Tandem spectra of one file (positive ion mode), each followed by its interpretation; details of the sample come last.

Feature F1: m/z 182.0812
91.054[8] <C7H7+>
95.049[4] <C6H7O+>
119.049[25] <C8H7O+>
121.065[1] <C8H9O+>
123.044[41] <C7H7O2+>
124.047[1]
136.076[100] <C8H10NO+>
137.079[4]
147.044[20] <C9H7O2+>
148.047[1]
165.055[36] <C9H9O3+>
166.058[2]
182.081[3] <precursor>
Level 2: Tyrosine | C9H11NO3 | [M+H]+ | OC(=O)C(N)Cc1ccc(O)cc1. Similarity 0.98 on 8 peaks. Retention time: 0.3 min.

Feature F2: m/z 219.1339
56.050[1]
57.034[1]
60.081[10] <C3H10N+>
70.065[1]
72.081[7] <C4H10N+>
74.060[14] <C3H8NO+>
84.044[1]
84.081[1]
85.029[100] <C4H5O2+>
86.032[8]
86.097[39] <C5H12N+>
118.086[3]
130.050[1]
144.102[3]
148.060[1]
159.065[13] <C7H11O4+>
160.069[2]
173.129[2]
201.123[1]
C9H19N2O4+; most likely C9H18N2O4 as [M+H]+. No structure assigned. Likely class: Carboxylic acids and derivatives. Retention time: 0.3 min.

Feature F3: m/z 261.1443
56.050[2]
83.061[5]
84.045[9] <C4H6NO+>
84.081[13] <C5H10N+>
85.029[15] <C4H5O2+>
86.097[100] <C5H12N+>
87.100[4]
102.055[2] <C4H8NO2+>
104.053[2]
129.102[3] <C6H13N2O+>
130.050[21] <C5H8NO3+>
131.054[2]
133.032[2]
145.050[3]
147.077[29] <C5H11N2O3+>
147.113[2] <C6H15N2O2+>
148.061[17] <C5H10NO4+>
148.079[3]
150.058[5]
167.082[6]
213.087[3]
261.144[8] <precursor>
C11H20N2O5, [M+H]+: Leu-Glu or an isomer (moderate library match). C(=O)(O)C(CCC(=O)O)NC(=O)C(N)CC(C)C. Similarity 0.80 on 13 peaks. Retention time: 0.4 min.

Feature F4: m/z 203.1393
60.081[5] <C3H10N+>
69.070[1]
70.066[2]
85.029[32] <C4H5O2+>
86.097[100] <C5H12N+>
87.100[2]
112.112[3]
129.139[3]
144.102[1]
145.050[4]
157.076[1]
203.138[1] <precursor>
Ion formula probably C9H19N2O3+. Retention time: 0.4 min.

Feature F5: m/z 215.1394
56.050[2]
70.066[100] <C4H8N+ pyrrolinium (proline/pyrrolidine immonium)>
71.069[3]
72.081[15] <C4H10N+ valine immonium>
84.045[3] <C4H6NO+>
84.081[2] <C5H10N+>
86.097[10] <C5H12N+>
116.071[17] <C5H10NO2+ (piece *NC(C(=O)O)C(C)C)>
127.087[1]
130.050[3]
167.082[2]
169.098[1]
169.134[2] <C9H17N2O+>
215.139[19] <precursor>
C10H18N2O3, seen as [M+H]+. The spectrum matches H-Pro-Val-OH, C1CNC(C(=O)NC(C(=O)O)C(C)C)C1 (MSI level 2). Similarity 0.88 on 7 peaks. Retention time: 0.4 min.

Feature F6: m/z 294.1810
70.065[2]
83.061[2]
84.045[14] <C4H6NO+>
84.081[84] <C5H10N+>
101.071[3]
101.108[5] <C5H13N2+>
120.081[100] <C8H10N+>
121.084[4]
129.102[23] <C6H13N2O+>
130.050[47] <C5H8NO3+>
130.086[6] <C6H12NO2+>
131.050[2]
136.076[10] <C8H10NO+>
147.077[68] <C5H11N2O3+>
147.113[9] <C6H15N2O2+>
165.055[4]
165.102[5] <C9H13N2O+>
182.081[6] <C9H12NO3+>
247.107[4]
277.119[6]
277.155[6] <C15H21N2O3+>
294.182[11] <precursor>
Composition C15H24N3O3+; not identified further. Retention time: 0.4 min.

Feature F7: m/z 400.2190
70.066[100] <C4H8N+>
72.081[82] <C4H10N+>
84.045[8] <C4H6NO+>
86.097[8] <C5H12N+>
87.055[38] <C3H7N2O+>
97.029[8] <C5H5O2+>
110.071[8] <C5H8N3+>
116.071[24] <C5H10NO2+>
136.062[15] <C5H6N5+>
143.118[20] <C7H15N2O+>
171.113[26] <C8H15N2O2+>
175.120[8] <C6H15N4O2+>
187.108[94] <C8H15N2O3+>
195.077[17] <C9H11N2O3+>
196.061[16] <C9H10NO4+>
212.104[8] <C9H14N3O3+>
213.088[14] <C9H13N2O4+>
227.139[23] <C11H19N2O3+>
230.114[12] <C9H16N3O4+>
250.094[13]
267.099[8] <C12H15N2O5+>
285.156[14] <C12H21N4O4+>
C17H30N5O6+; most likely C17H29N5O6 as [M+H]+. No structure assigned. Retention time: 0.4 min.
Ranked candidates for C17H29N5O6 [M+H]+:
- CC(NC(=O)C(N)C(C)C)C(=O)NC(CC(N)=O)C(=O)N1CCCC1C(=O)O (in silico): 0.12
- none of these: 0.88

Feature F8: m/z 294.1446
84.045[14] <C4H6NO+>
84.081[53] <C5H10N+>
101.071[3] <C4H9N2O+>
101.107[3] <C5H13N2+>
120.081[100] <C8H10N+>
121.084[4]
129.102[16] <C6H13N2O+>
130.050[44] <C5H8NO3+>
130.086[3] <C6H12NO2+>
131.049[3] <C9H7O+>
136.076[17]
137.079[3]
147.077[66] <C5H11N2O3+>
147.113[6] <C6H15N2O2+>
165.055[7]
165.103[5] <C9H13N2O+>
182.081[9]
183.085[2]
247.108[7]
277.119[6] <C14H17N2O4+>
277.154[4]
294.145[9] <precursor>
Formula C14H19N3O4, ion [M+H]+. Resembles Phe-Gln (NC(=O)CCC(NC(=O)C(N)Cc1ccccc1)C(=O)O) but not peak for peak; possibly an isomer. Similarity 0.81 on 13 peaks. Retention time: 0.4 min.

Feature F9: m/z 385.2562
60.056[19]
70.066[89] <C4H8N+>
72.081[16] <C4H10N+>
84.045[11] <C4H6NO+>
84.081[10] <C5H10N+>
86.097[17] <C5H12N+>
102.055[4] <C4H8NO2+>
110.072[16] <C5H8N3+>
112.087[10] <C5H10N3+>
114.103[5] <C5H12N3+>
115.086[4] <C5H11N2O+>
116.071[15] <C5H10NO2+>
129.102[10] <C6H13N2O+>
130.097[6] <C5H12N3O+>
136.076[25] <C8H10NO+>
140.082[6] <C6H10N3O+>
158.092[12] <C6H12N3O2+>
175.119[86] <C6H15N4O2+>
183.149[9] <C10H19N2O+>
255.146[19] <C11H19N4O3+>
272.172[5] <C11H22N5O3+>
385.257[100] <precursor>
C17H33N6O4+; most likely C17H32N6O4 as [M+H]+. No structure assigned. Retention time: 0.4 min.

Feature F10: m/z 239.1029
70.066[3] <C4H8N+>
72.081[1] <C4H10N+>
84.044[1]
84.081[4] <C5H10N+>
86.097[5] <C5H12N+>
91.055[1] <C7H7+ benzyl/tropylium>
119.049[6] <C8H7O+>
120.081[1] <C8H10N+ phenylalanine immonium>
123.044[3] <C7H7O2+>
129.102[5]
136.076[100] <C8H10NO+ tyrosine immonium>
137.079[3]
140.068[1]
147.044[4] <C9H7O2+>
165.055[31] <C9H9O3+ (piece *C(Cc1ccc(O)cc1)C(=O)O)>
182.082[32] <C9H12NO3+ (piece *NC(Cc1ccc(O)cc1)C(=O)O)>
193.097[17] <C10H13N2O2+>
196.084[1]
239.102[4] <precursor>
Gly-Tyr, C11H14N2O4, [M+H]+, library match (level 2). SMILES NCC(=O)NC(Cc1ccc(O)cc1)C(=O)O Stereochemistry is not determined. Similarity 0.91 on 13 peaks. Retention time: 0.4 min.

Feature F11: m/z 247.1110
70.066[100] <C4H8N+>
71.069[2]
72.081[19] <C4H10N+>
84.045[10] <C4H6NO+>
84.081[7] <C5H10N+>
85.029[3]
86.097[23] <C5H12N+>
110.072[2]
118.087[5] <C5H12NO2+>
129.103[3]
130.050[3]
130.087[3]
136.076[12] <C8H10NO+>
147.077[2]
147.113[4]
148.061[2]
150.059[2]
153.103[2]
175.120[3]
176.092[4]
202.086[3]
247.111[20] <precursor>
Composition C10H19N2O3S+; not identified further. Retention time: 0.4 min.

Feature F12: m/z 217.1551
55.055[4] <C4H7+>
60.081[6] <C3H10N+>
70.065[1]
72.081[100] <C4H10N+>
73.085[2]
85.029[49] <C4H5O2+>
118.086[4]
144.102[1]
159.066[8]
171.149[2]
217.155[3] <precursor>
C10H21N2O3+; most likely C10H20N2O3 as [M+H]+. No structure assigned. Likely class: Carboxylic acids and derivatives. Retention time: 0.4 min.
Ranked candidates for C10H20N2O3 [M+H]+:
- Valylvaline, CC(C)C(N)C(=O)NC(C(=O)O)C(C)C: 0.21
- 2-(2-aminopentanoylamino)-3-methylbutanoic acid, CCCC(N)C(=O)NC(C(=O)O)C(C)C: 0.03
- none of these: 0.76

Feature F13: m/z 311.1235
70.066[51]
72.081[9]
83.061[38] <C4H7N2+>
84.045[52] <C4H6NO+>
84.081[14] <C5H10N+>
98.060[9]
101.071[8] <C4H9N2O+>
116.071[10] <C5H10NO2+>
120.081[22] <C8H10N+>
126.055[9]
129.102[8] <C6H13N2O+>
132.081[9]
136.076[100] <C8H10NO+>
137.080[8]
165.055[41] <C9H9O3+>
182.081[70] <C9H12NO3+>
202.086[7] <C12H12NO2+>
213.124[37] <C10H17N2O3+>
247.108[56] <C13H15N2O3+>
248.111[9]
292.129[42]
293.114[22] <C14H17N2O5+>
Tentative: alpha-Glutamyl-Tyrosine (C14H18N2O6, [M+H]+), C(Cc1ccc(O)cc1)(NC(=O)C(N)CCC(=O)O)C(=O)O, or a close isomer. Retention time: 0.5 min.

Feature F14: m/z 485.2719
70.066[100] <C4H8N+>
84.045[14] <C4H6NO+>
84.081[6] <C5H10N+>
86.097[15] <C5H12N+>
101.071[18] <C4H9N2O+>
110.072[6] <C5H8N3+>
115.087[15] <C5H11N2O+>
129.066[5] <C5H9N2O2+>
129.102[7] <C6H13N2O+>
130.050[15] <C5H8NO3+>
177.033[7]
183.150[11] <C10H19N2O+>
198.124[7] <C9H16N3O2+>
211.144[5] <C11H19N2O2+>
226.119[31] <C10H16N3O3+>
231.044[6]
241.083[4]
244.130[13] <C10H18N3O4+>
257.125[16] <C10H17N4O4+>
258.109[13] <C10H16N3O5+>
372.189[24] <C15H26N5O6+>
485.273[14] <precursor>
C21H37N6O7+; most likely C21H36N6O7 as [M+H]+. No structure assigned. Retention time: 0.5 min.
Ranked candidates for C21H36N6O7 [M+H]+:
- CCC(C)C(N)C(=O)N1CCCC1C(=O)NC(CCC(N)=O)C(=O)NC(CCC(N)=O)C(=O)O (in silico): 0.13
- CC(C)CC(N)C(=O)N1CCCC1C(=O)NC(CCC(N)=O)C(=O)NC(CCC(N)=O)C(=O)O (in silico): 0.06
- none of these: 0.81

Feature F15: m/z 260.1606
72.081[8] <C4H10N+>
83.061[47] <C4H7N2+>
84.045[43] <C4H6NO+>
84.081[26] <C5H10N+>
86.097[85] <C5H12N+>
101.071[9] <C4H9N2O+>
104.107[12] <C5H14NO+>
105.110[13]
129.066[25] <C5H9N2O2+>
129.102[14] <C6H13N2O+>
130.050[8] <C5H8NO3+>
130.087[8] <C6H12NO2+>
132.102[29] <C6H14NO2+>
144.066[7] <C6H10NO3+>
147.077[13] <C5H11N2O3+>
147.113[12] <C6H15N2O2+>
161.092[9] <C6H13N2O3+>
196.145[25] <C10H18N3O+>
197.129[70] <C10H17N2O2+>
225.124[6] <C11H17N2O3+>
242.150[100] <C11H20N3O3+>
243.134[26] <C11H19N2O4+>
C11H22N3O4+; most likely C11H21N3O4 as [M+H]+. No structure assigned. Retention time: 0.5 min.
Ranked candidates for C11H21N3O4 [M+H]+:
- Gln-Ile, CCC(C)C(NC(=O)C(N)CCC(N)=O)C(=O)O: 0.10
- Gln-Leu, CC(C)CC(NC(=O)C(N)CCC(N)=O)C(=O)O: 0.06
- none of these: 0.84

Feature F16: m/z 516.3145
70.066[37] <C4H8N+>
72.081[19] <C4H10N+>
84.045[18] <C4H6NO+>
84.081[13] <C5H10N+>
86.097[100] <C5H12N+>
101.071[6] <C4H9N2O+>
102.055[5] <C4H8NO2+>
112.087[5] <C5H10N3+>
115.086[6] <C5H11N2O+>
116.071[7] <C5H10NO2+>
129.066[5] <C5H9N2O2+>
129.102[9] <C6H13N2O+>
136.062[15] <C5H6N5+>
147.077[5] <C5H11N2O3+>
156.113[20] <C7H14N3O+>
158.092[17] <C6H12N3O2+>
175.119[49] <C6H15N4O2+>
183.114[22] <C9H15N2O2+>
201.124[42] <C9H17N2O3+>
229.119[9]
271.178[18] <C12H23N4O3+>
516.316[73] <precursor>
C22H42N7O7+; most likely C22H41N7O7 as [M+H]+. No structure assigned. Retention time: 0.5 min.
Ranked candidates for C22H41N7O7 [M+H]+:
- CCC(C)C(NC(=O)C(NC(=O)C(N)CCC(=O)O)C(C)C)C(=O)NC(CCCNC(=N)N)C(=O)O (in silico): 0.13
- none of these: 0.87

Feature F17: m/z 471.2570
70.066[100] <C4H8N+>
72.081[77] <C4H10N+>
84.081[9] <C5H10N+>
87.055[31] <C3H7N2O+>
110.072[17] <C5H8N3+>
116.071[42] <C5H10NO2+>
129.102[18] <C6H13N2O+>
141.066[17] <C6H9N2O2+>
141.102[9] <C7H13N2O+>
143.118[72] <C7H15N2O+>
169.098[33] <C8H13N2O2+>
171.113[56] <C8H15N2O2+>
186.087[25] <C7H12N3O3+>
187.108[68] <C8H15N2O3+>
196.061[18] <C9H10NO4+>
212.104[8] <C9H14N3O3+>
258.146[27] <C11H20N3O4+>
267.098[16] <C12H15N2O5+>
285.157[9] <C12H21N4O4+>
301.153[16] <C14H23NO6+•>
311.171[8] <C14H23N4O4+>
356.193[19] <C15H26N5O5+>
C20H35N6O7+; most likely C20H34N6O7 as [M+H]+. No structure assigned. Likely class: Polypeptides. Retention time: 0.5 min.

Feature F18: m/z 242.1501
56.050[2]
69.070[2]
70.065[2]
83.061[100] <C4H7N2+>
84.045[17] <C4H6NO+>
84.081[2]
86.097[37] <C5H12N+>
110.072[1]
112.037[2]
128.032[8]
128.082[1]
129.066[12] <C5H9N2O2+>
129.103[2]
131.118[2]
132.102[12] <C6H14NO2+>
153.053[2]
196.145[42] <C10H18N3O+>
197.129[17] <C10H17N2O2+>
224.090[2]
242.150[77] <precursor>
Composition C11H20N3O3+; not identified further. Likely class: Carboxylic acids and derivatives. Retention time: 0.5 min.

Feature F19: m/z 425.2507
59.082[4]
70.065[22] <C4H8N+>
72.081[6] <C4H10N+>
84.045[6] <C4H6NO+>
84.081[11] <C5H10N+>
86.097[19] <C5H12N+>
110.071[97] <C5H8N3+>
120.081[8] <C8H10N+>
129.102[27] <C6H13N2O+>
136.075[10] <C8H10NO+>
138.066[18] <C6H8N3O+>
164.118[33] <C9H14N3+>
209.140[100] <C10H17N4O+>
237.135[75] <C11H17N4O2+>
276.793[4]
332.209[19] <C17H26N5O2+>
C19H33N6O5+; most likely C19H32N6O5 as [M+H]+. No structure assigned. Retention time: 0.5 min.
Ranked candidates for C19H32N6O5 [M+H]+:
- CCC(C)C(NC(=O)C(NC(=O)C(N)Cc1cnc[nH]1)C(C)C)C(=O)NCC(=O)O (in silico): 0.12
- CC(C)CC(NC(=O)C(NC(=O)C(N)Cc1cnc[nH]1)C(C)C)C(=O)NCC(=O)O (in silico): 0.07
- none of these: 0.81

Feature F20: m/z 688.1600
88.022[11] <C3H6NS+>
99.056[4]
102.862[2]
108.134[2]
132.048[4]
136.062[31] <C5H6N5+ protonated adenine>
159.059[9] <C6H11N2OS+>
243.116[3]
261.127[100]
262.131[3]
347.898[2]
348.072[12]
533.393[2]
Best structure, with high confidence: 3'-Dephosphocoenzyme A, CC(C)(COP(=O)(O)OP(=O)(O)OCC1OC(n2cnc3c(N)ncnc32)C(O)C1O)C(O)C(=O)NCCC(=O)NCCS (C21H35N7O13P2S, [M+H]+). Retention time: 0.5 min.
Ranked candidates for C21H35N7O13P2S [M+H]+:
- 3'-Dephosphocoenzyme A, CC(C)(COP(=O)(O)OP(=O)(O)OCC1OC(n2cnc3c(N)ncnc32)C(O)C1O)C(O)C(=O)NCCC(=O)NCCS: 0.99
- none of these: 0.01

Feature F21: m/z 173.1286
58.066[2]
60.045[35] <C2H6NO+>
70.029[9] <C3H4NO+>
70.065[7] <C4H8N+>
72.045[8] <C3H6NO+>
74.060[2]
86.097[100] <C5H12N+>
87.055[84] <C3H7N2O+>
87.100[2]
88.040[2]
100.112[3]
110.097[3]
112.112[6] <C7H14N+>
128.107[58] <C7H14NO+>
129.111[2]
143.118[2]
154.942[2]
156.102[2]
173.129[38] <precursor>
Composition C8H17N2O2+; not identified further. Likely class: Carboxylic acids and derivatives. Retention time: 0.5 min.

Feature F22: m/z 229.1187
69.070[48] <C5H9+>
70.066[12] <C4H8N+>
84.081[6] <C5H10N+>
85.029[6] <C4H5O2+>
85.040[16] <C3H5N2O+>
86.097[43] <C5H12N+>
98.024[17] <C4H4NO2+>
110.024[70] <C5H4NO2+>
113.108[33] <C6H13N2+>
124.039[14] <C6H6NO2+>
141.102[100] <C7H13N2O+>
155.118[13] <C8H15N2O+>
166.087[97] <C9H12NO2+>
167.089[6]
169.097[11] <C8H13N2O2+>
172.953[6]
183.113[11] <C9H15N2O2+>
187.108[19] <C8H15N2O3+>
200.140[5]
201.124[7] <C9H17N2O3+>
211.107[7] <C10H15N2O3+>
212.092[21] <C10H14NO4+>
Composition C10H17N2O4+; not identified further. Retention time: 0.5 min.
Ranked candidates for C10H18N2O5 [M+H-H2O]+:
- Asp-Ile, CCC(C)C(NC(=O)C(N)CC(=O)O)C(=O)O: 0.25
- aspartylleucine, CC(C)CC(NC(=O)C(N)CC(=O)O)C(=O)O: 0.03
- none of these: 0.72

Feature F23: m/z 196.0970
69.070[3]
83.061[8]
84.045[36]
86.097[41]
91.054[7] <C7H7+>
119.049[16] <C8H7O+>
129.066[6]
136.076[100] <C8H10NO+>
137.060[51] <C8H9O2+>
138.064[3]
141.066[3]
147.044[13] <C9H7O2+>
151.076[2] <C9H11O2+>
152.107[3]
172.953[4]
179.071[21] <C10H11O3+>
190.925[2]
196.097[3] <precursor>
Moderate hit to Tyrosine methyl ester, COC(=O)C(N)Cc1ccc(O)cc1; C10H13NO3 as [M+H]+. The formula is firmer than the structure. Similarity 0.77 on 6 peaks. Retention time: 0.5 min.

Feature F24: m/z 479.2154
70.066[100] <C4H8N+>
84.081[7] <C5H10N+>
86.097[4]
92.909[4]
129.103[9] <C6H13N2O+>
136.076[29] <C8H10NO+>
187.108[36] <C8H15N2O3+>
207.113[7] <C11H15N2O2+>
219.099[7] <C8H15N2O5+>
233.129[52] <C13H17N2O2+>
258.769[5]
261.124[25] <C14H17N2O3+>
375.115[6]
479.222[28]
C22H31N4O8+; most likely C22H30N4O8 as [M+H]+. No structure assigned. Likely class: Polypeptides. Retention time: 0.5 min.
Ranked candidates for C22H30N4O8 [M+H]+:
- CC(NC(=O)C(Cc1ccc(O)cc1)NC(=O)C1CCCN1)C(=O)NC(CCC(=O)O)C(=O)O (in silico): 0.21
- none of these: 0.79

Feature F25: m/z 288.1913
55.055[1]
60.056[2]
70.066[11] <C4H8N+>
72.081[55] <C4H10N+>
84.045[1]
84.081[2]
86.097[100] <C5H12N+>
87.100[2]
120.081[2]
129.103[2]
175.119[8]
185.165[64] <C10H21N2O+>
186.168[3]
189.124[13] <C8H17N2O3+>
213.160[14] <C11H21N2O2+>
271.177[2]
C13H26N3O4+; most likely C13H25N3O4 as [M+H]+. No structure assigned. Retention time: 0.5 min.
Ranked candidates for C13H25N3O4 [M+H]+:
- Ile-Val-Gly, CCC(C)C(N)C(=O)NC(C(=O)NCC(=O)O)C(C)C: 0.43
- Val-Ile-Gly, CCC(C)C(NC(=O)C(N)C(C)C)C(=O)NCC(=O)O: 0.04
- none of these: 0.53

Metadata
Organism or sample type: Mus musculus
Acquired on: Q Exactive
Method: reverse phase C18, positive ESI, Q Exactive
Extract: methanol-water (1:1)
Material: stomach
Project: ABX 3D Mouse Plates 1-16
MassIVE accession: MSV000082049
